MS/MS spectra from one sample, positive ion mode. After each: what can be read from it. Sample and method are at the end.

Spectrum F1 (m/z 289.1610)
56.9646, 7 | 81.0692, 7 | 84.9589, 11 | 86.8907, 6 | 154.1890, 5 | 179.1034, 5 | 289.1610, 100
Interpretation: Not annotated. Retention time: 9.9 min.

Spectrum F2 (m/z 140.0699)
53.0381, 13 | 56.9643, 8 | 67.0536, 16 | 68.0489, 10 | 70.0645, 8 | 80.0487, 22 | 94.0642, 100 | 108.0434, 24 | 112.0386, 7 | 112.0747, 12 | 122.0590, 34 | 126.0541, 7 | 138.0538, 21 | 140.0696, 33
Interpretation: Composition C7H10NO2+; not identified further. Retention time: 9.9 min.
Possible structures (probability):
  deferiprone, Cc1c(O)c(=O)ccn1C as [M+H]+ 7%
  5-(hydroxymethyl)-1-methylpyrrole-2-carbaldehyde, Cn1c(C=O)ccc1CO as [M+H]+ 6%
  1,4-dimethylpyridin-1-ium-2,3-diol, Cc1cc[n+](C)c(O)c1O as [M+H]+ 3%
  not listed 84%
Peak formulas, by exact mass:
  53.0381: C4H5+ (loss of C3H5NO2)
  67.0536: C5H7+ (loss of C2H3NO2)
  68.0489: C4H6N+ (loss of C3H4O2)
  70.0645: C4H8N+ (loss of C3H2O2)
  80.0487: C5H6N+ (loss of C2H4O2)
  94.0642: C6H8N+ (loss of CH2O2)
  108.0434: C6H6NO+ (loss of CH4O)
  112.0386: C5H6NO2+ (loss of C2H4)
  112.0747: C6H10NO+ (loss of CO)
  122.0590: C7H8NO+ (loss of H2O)
  126.0541: C6H8NO2+ (loss of CH2)
  140.0696: C7H10NO2+ (precursor)

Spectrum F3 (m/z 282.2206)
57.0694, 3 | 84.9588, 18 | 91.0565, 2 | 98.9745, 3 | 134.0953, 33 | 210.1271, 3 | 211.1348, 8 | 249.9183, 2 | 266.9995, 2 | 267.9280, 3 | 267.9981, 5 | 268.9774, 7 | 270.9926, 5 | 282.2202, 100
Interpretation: Composition C20H28N+; not identified further. Retention time: 9.9 min.
Possible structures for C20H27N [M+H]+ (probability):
  N-phenyl-4-(2,4,4-trimethylpentan-2-yl)aniline, CC(C)(C)CC(C)(C)c1ccc(Nc2ccccc2)cc1 15%
  DBDPA, CC(C)(C)c1ccc(Nc2ccc(C(C)(C)C)cc2)cc1 4%
  not listed 81%
Peak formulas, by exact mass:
  57.0694: C4H9+
  134.0953: C9H12N+
  210.1271: C15H16N+ (loss of C5H12)
  211.1348: C15H17N+•
  282.2202: C20H28N+ (precursor)

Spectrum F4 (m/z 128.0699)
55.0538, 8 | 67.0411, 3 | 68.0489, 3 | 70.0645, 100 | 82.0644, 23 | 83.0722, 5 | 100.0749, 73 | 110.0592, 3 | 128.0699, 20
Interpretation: Composition C6H10NO2+; not identified further. Retention time: 9.9 min.
Peak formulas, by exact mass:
  55.0538: C4H7+ (loss of C2H3NO2)
  70.0645: C4H8N+ (loss of C2H2O2)
  82.0644: C5H8N+ (loss of CH2O2)
  100.0749: C5H10NO+ (loss of CO)
  128.0699: C6H10NO2+ (precursor)

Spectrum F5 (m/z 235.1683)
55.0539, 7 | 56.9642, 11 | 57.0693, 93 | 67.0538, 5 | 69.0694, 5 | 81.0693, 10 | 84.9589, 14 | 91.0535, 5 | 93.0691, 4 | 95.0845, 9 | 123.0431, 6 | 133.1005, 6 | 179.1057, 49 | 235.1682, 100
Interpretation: Composition C15H23O2+; not identified further. Retention time: 9.9 min.
Peak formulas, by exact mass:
  55.0539: C4H7+
  57.0693: C4H9+
  67.0538: C5H7+
  69.0694: C5H9+
  81.0693: C6H9+
  91.0535: C7H7+
  93.0691: C7H9+
  95.0845: C7H11+
  123.0431: C7H7O2+
  133.1005: C10H13+
  179.1057: C11H15O2+ (loss of C4H8)
  235.1682: C15H23O2+ (precursor)

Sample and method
Source: Homo sapiens
Acquired on: Orbitrap Fusion Lumos
Preparation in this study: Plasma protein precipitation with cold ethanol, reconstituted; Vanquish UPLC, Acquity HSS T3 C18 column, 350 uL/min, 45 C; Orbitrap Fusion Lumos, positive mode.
Extract: cold ethanol protein precipitation
Group: suite 3 material A
Method: C18 HSS T3, positive mode
Material: plasma (NIST RM 8231 suite)
Study: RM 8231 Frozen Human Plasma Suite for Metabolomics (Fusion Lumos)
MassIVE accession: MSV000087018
